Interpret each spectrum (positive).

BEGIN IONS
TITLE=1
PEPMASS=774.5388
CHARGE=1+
184.074 3 C5H15NO4P+
385.273 38
390.276 17 C20H41NO4P+
508.281 3 C27H43NO6P+
633.521 11
756.531 2 C45H75NO6P+
760.580 2
774.540 100 precursor
END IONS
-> Ion formula C45H77NO7P+; adduct and structure open. Retention time: 6.7 min.

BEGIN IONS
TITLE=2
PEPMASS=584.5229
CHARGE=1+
285.242 25 C17H33O3+
311.258 23 C19H35O3+
313.274 25 C19H37O3+
339.289 26 C21H39O3+
549.485 100 C35H65O4+
567.497 7 C35H67O5+
584.521 29 precursor
END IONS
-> diacylglycerol; DG 32:1; C35H66O5; [M+NH4]+. Retention time: 7.5 min.

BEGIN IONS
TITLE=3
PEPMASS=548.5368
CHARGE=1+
119.087 2 C9H11+
236.240 8
252.272 14
264.268 43 C18H34N+
282.279 7 C18H36NO+
530.505 4
530.530 4 C36H68NO+
531.513 7 C36H67O2+
548.539 100 precursor
END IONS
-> Level 3: Cer 18:1;O2/18:0 | C36H71NO3 | [M+H-H2O]+. Double-bond positions are not determined. Retention time: 7.5 min.

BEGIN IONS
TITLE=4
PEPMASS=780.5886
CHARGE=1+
389.302 40
392.292 16 C20H43NO4P+
512.312 2
639.568 10
762.570 2
780.583 100
END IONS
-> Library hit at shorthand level: PE O-40:5 | C45H82NO7P | [M+H]+. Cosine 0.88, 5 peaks. Retention time: 7.7 min.

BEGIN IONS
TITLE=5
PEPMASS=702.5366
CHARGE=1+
279.266 2
311.258 4 C19H35O3+
313.273 10 C19H37O3+
339.289 49 C21H39O3+
364.262 20
390.277 5 C20H41NO4P+
392.289 3
462.300 3 C23H45NO6P+
561.524 14 C37H69O3+
702.542 100 precursor
END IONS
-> Ion C39H77NO7P+, likely [M+H]+ of C39H76NO7P; structure open. Likely class: Glycerophospholipids. Retention time: 7.2 min.

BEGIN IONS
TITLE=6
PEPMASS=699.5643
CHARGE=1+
59.063 26
295.199 9
579.537 100 C37H71O4+
601.512 48 C41H65N2O+
639.439 21
639.473 6
682.559 7
697.246 13
699.573 77 precursor
END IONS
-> Ion formula C43H75N2O5+; adduct and structure open. Another ion of the same compound would help confirm this. Retention time: 7.4 min.

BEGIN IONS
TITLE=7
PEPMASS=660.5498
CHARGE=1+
337.272 25 C21H37O3+
339.288 7 C21H39O3+
363.288 18 C23H39O3+
625.516 100 C41H69O4+
643.524 62
660.550 72 precursor
END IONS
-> Head-group and chain ions give diacylglycerol: DG 18:2_20:3, C41H70O5, [M+NH4]+. Retention time: 7.6 min.

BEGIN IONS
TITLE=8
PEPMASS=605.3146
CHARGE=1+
215.142 5 C15H19O+
223.052 10
271.206 12 C19H27O+
279.115 31
297.125 5
335.177 25
343.085 4
493.189 5
549.249 7
605.311 100 precursor
END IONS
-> Tentative: Bis (2,4-di-tert-butylphenyl) pentaerythritol diphosphite (C33H50O6P2, [M+H]+), c1cc(OP2OCC3(CO2)COP(Oc2ccc(C(C)(C)C)cc2C(C)(C)C)OC3)c(C(C)(C)C)cc1C(C)(C)C, or a close isomer. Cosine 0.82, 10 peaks. Retention time: 7.4 min.

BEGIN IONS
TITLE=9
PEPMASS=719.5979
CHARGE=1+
184.073 100 C5H15NO4P+
185.076 17
577.524 4
578.520 52
END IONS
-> [M+H]+ of SM 35:0;O2, C40H83N2O6P. Retention time: 6.9 min.

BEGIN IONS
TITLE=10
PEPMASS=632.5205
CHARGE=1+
133.101 6 C10H13+
161.133 4 C12H17+
243.227 5
261.224 10 C18H29O+
335.257 37 C21H35O3+
337.272 62 C21H37O3+
339.292 4 C21H39O3+
597.485 89 C39H65O4+
615.497 83 C39H67O5+
632.522 100 precursor
END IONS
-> [M+NH4]+ of DG 18:2_18:3, C39H66O5 (rule-based lipid annotation). Retention time: 7.0 min.

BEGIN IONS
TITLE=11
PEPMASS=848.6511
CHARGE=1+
184.073 16 C5H15NO4P+
789.565 2
789.673 2
790.636 27
848.647 100 precursor
END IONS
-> Level 3: PC O-42:6 | C50H90NO7P | [M+H]+. Sum composition; the individual chains are not resolved. Retention time: 7.7 min.

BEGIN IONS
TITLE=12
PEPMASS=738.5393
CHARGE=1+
203.177 2
269.226 2 C20H29+
293.285 2 C20H37O+
361.273 35 C23H37O3+
378.276 17 C19H41NO4P+
484.285 4 C25H43NO6P+
597.525 11 C40H69O3+
720.530 2 C42H75NO6P+
736.164 2
738.539 100 precursor
END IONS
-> Ion C42H77NO7P+, likely [M+H]+ of C42H76NO7P; structure open. Likely class: Glycerophospholipids. Retention time: 7.0 min.

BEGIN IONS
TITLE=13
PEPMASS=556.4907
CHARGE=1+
257.209 17
283.225 13
285.245 14 C17H33O3+
311.256 11
313.277 15
339.292 21 C21H39O3+
521.456 100 C33H61O4+
539.458 5
556.492 19 precursor
END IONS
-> [M+NH4]+ of DG 30:1, C33H62O5 (rule-based lipid annotation). Retention time: 7.0 min.

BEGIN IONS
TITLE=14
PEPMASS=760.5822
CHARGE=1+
125.001 3 C2H6O4P+
184.074 36 C5H15NO4P+
496.338 2 C24H51NO7P+
758.142 5
760.581 100 precursor
END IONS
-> Fragments are those of a phosphatidylcholine. Mass fits PC 34:1, C42H82NO8P, as [M+H]+. Retention time: 6.6 min.

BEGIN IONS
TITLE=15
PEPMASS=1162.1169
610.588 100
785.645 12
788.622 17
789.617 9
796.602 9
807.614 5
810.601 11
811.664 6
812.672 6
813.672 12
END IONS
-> Unassigned. Retention time: 7.3 min.

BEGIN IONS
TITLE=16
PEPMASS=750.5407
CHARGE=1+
184.074 1 C5H15NO4P+
361.274 26 C23H37O3+
364.261 13 C18H39NO4P+
387.289 34 C25H39O3+
390.276 16 C20H41NO4P+
484.281 3 C25H43NO6P+
510.294 2
609.521 23
732.524 2
750.539 100 precursor
END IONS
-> Ion C43H77NO7P+, likely [M+H]+ of C43H76NO7P; structure open. Likely class: Glycerophospholipids. Retention time: 6.8 min.

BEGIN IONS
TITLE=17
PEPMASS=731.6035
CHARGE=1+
125.001 5 C2H6O4P+
184.074 83 C5H15NO4P+
713.593 11 C41H82N2O5P+
729.253 6
731.601 100 precursor
END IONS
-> [M+H]+ of SM 36:1;O2, C41H83N2O6P (rule-based lipid annotation). Retention time: 6.5 min.

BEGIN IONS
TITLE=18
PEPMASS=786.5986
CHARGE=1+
125.001 2 C2H6O4P+
184.074 31 C5H15NO4P+
184.963 2
522.352 2 C26H53NO7P+
784.075 6
786.594 100 precursor
END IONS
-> Level 3: PC 36:2 | C44H84NO8P | [M+H]+. Retention time: 6.8 min.

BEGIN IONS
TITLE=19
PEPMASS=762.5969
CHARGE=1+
125.001 3 C2H6O4P+
184.074 34 C5H15NO4P+
184.963 2
510.355 2 C25H53NO7P+
760.149 6
762.596 100 precursor
END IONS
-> [M+H]+ of PC 34:0, C42H84NO8P (rule-based lipid annotation). Only the total of carbons and double bonds is known. Retention time: 7.1 min.

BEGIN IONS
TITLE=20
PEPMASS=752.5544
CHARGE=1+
203.181 3 C15H23+
294.316 3 C20H40N+
307.300 4 C21H39O+
361.275 64 C23H37O3+
392.293 42
484.282 6 C25H43NO6P+
611.539 25 C41H71O3+
734.545 3 C43H77NO6P+
752.557 100 precursor
END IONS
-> [M+H]+ of PE O-38:5, C43H78NO7P. Retention time: 7.3 min.

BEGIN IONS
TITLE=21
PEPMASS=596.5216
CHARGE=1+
281.051 5
297.247 4
299.258 38 C18H35O3+
311.264 10
337.273 28 C21H37O3+
355.068 14
561.483 100
579.496 9 C36H67O5+
596.515 28
END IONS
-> Level 3: DG 15:0_18:2 | C36H66O5 | [M+NH4]+. Retention time: 7.4 min.

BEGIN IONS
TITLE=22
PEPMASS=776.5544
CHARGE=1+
184.073 2 C5H15NO4P+
385.273 40
392.292 19 C20H43NO4P+
508.281 2 C27H43NO6P+
635.538 10
758.543 2
776.556 100 precursor
END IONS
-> Ion formula C45H79NO7P+; adduct and structure open. Likely class: Glycerophospholipids. Retention time: 7.2 min.

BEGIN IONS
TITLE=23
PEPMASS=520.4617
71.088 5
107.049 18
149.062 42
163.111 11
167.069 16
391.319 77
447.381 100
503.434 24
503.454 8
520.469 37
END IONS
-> Unassigned. Retention time: 7.7 min.

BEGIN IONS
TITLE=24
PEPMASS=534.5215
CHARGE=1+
252.269 9 C17H34N+
264.268 100 C18H34N+
282.279 14 C18H36NO+
516.512 11 C35H66NO+
534.524 97 precursor
END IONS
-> Ion formula C35H68NO2+; adduct and structure open. Likely class: Sphingolipids. Retention time: 7.2 min.

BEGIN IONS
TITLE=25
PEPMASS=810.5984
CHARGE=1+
125.000 3 C2H6O4P+
184.073 28 C5H15NO4P+
184.850 2
184.962 2
185.069 2
185.168 2
524.368 3 C26H55NO7P+
526.325 1
807.994 8
810.592 100
END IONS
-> Level 3: PC 38:4 | C46H84NO8P | [M+H]+. Retention time: 6.8 min.

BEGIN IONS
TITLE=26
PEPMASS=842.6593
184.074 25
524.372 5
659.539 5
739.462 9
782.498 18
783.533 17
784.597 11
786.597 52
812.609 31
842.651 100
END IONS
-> No confident match or formula. Retention time: 7.0 min.

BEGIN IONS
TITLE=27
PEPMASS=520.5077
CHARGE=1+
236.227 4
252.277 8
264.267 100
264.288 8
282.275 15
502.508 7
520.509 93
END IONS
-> ceramide; Cer 18:1;O2/16:0; C34H67NO3; [M+H-H2O]+. Retention time: 6.9 min.

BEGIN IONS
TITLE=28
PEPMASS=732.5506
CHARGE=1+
184.074 49 C5H15NO4P+
591.534 100 C38H71O4+
END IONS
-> Ion formula C40H79NO8P+; adduct and structure open. Likely class: Glycerophospholipids. Retention time: 7.1 min.

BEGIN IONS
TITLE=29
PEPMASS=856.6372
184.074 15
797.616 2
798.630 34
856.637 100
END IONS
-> Not annotated. Retention time: 7.3 min.

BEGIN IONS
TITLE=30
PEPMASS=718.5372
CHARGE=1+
184.074 71 C5H15NO4P+
577.517 100 C37H69O4+
END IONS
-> Ion formula C39H77NO8P+; adduct and structure open. Likely class: Glycerophospholipids. Retention time: 6.8 min.

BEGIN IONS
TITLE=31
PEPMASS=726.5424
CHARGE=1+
292.297 2
337.274 48 C21H37O3+
339.289 3 C21H39O3+
388.259 2 C20H39NO4P+
390.276 24 C20H41NO4P+
460.281 4 C23H43NO6P+
585.521 29
708.525 2
726.540 100 precursor
END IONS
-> [M+H]+ of PE O-36:4, C41H76NO7P. Retention time: 6.8 min.

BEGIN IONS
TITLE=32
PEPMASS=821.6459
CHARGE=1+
638.583 12
762.574 21 C43H82NNaO6P+
821.648 100 precursor
END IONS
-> Ion C46H91N2NaO6P+, likely [M+Na]+ of C46H91N2O6P; structure open. Likely class: Sphingolipids. Retention time: 7.6 min.

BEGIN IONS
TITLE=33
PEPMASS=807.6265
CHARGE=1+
504.343 1
624.566 14
748.561 24 C42H80NNaO6P+
805.050 1
807.630 100 precursor
END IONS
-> [M+Na]+ of SM 40:2;O2, C45H89N2O6P. Retention time: 7.2 min.

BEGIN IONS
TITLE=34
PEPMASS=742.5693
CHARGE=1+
184.074 40 C5H15NO4P+
502.328 3 C26H49NO6P+
601.516 60
740.179 3
742.565 100
END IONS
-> [M+H]+ of PC O-34:3, C42H80NO7P (rule-based lipid annotation). Retention time: 6.5 min.

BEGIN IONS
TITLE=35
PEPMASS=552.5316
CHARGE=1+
252.269 12 C17H34N+
264.268 100 C18H34N+
282.279 20 C18H36NO+
504.512 5 C34H66NO+
516.513 20 C35H66NO+
534.522 94 C35H68NO2+
552.533 24 precursor
END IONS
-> [M+H]+ of Cer 18:1;O2/17:0, C35H69NO3 (rule-based lipid annotation). Retention time: 7.2 min.

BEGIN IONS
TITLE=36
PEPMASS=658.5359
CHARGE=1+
203.180 6 C15H23+
269.227 10 C20H29+
287.237 14 C20H31O+
337.274 76 C21H37O3+
339.289 23 C21H39O3+
359.261 5 C23H35O3+
361.276 11 C23H37O3+
623.502 100 C41H67O4+
641.513 70 C41H69O5+
658.541 81 precursor
END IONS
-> Lipid: DG 38:6 (C41H68O5, [M+NH4]+). Retention time: 7.3 min.

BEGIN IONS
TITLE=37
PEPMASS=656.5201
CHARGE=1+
201.163 8 C15H21+
285.220 11 C20H29O+
309.043 7
335.254 14
337.275 59 C21H37O3+
359.258 8 C23H35O3+
591.375 12
621.488 66 C41H65O4+
639.493 52
656.519 100 precursor
END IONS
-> [M+NH4]+ of DG 18:2_20:5, C41H66O5 (rule-based lipid annotation). Retention time: 7.0 min.

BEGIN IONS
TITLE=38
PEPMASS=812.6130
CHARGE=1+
125.001 2 C2H6O4P+
184.074 27 C5H15NO4P+
184.851 1
184.963 2
185.069 2
185.169 1
524.370 3 C26H55NO7P+
528.344 1 C28H51NO6P+
810.009 9
812.612 100 precursor
END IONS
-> Lipid: PC 38:3 (C46H86NO8P, [M+H]+). Retention time: 7.0 min.

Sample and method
Method: positive ion mode
Run type: pooled QC
Data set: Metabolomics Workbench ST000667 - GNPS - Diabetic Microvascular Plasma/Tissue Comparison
Keywords: Metabolomics Workbench, ST000667, MS analysis
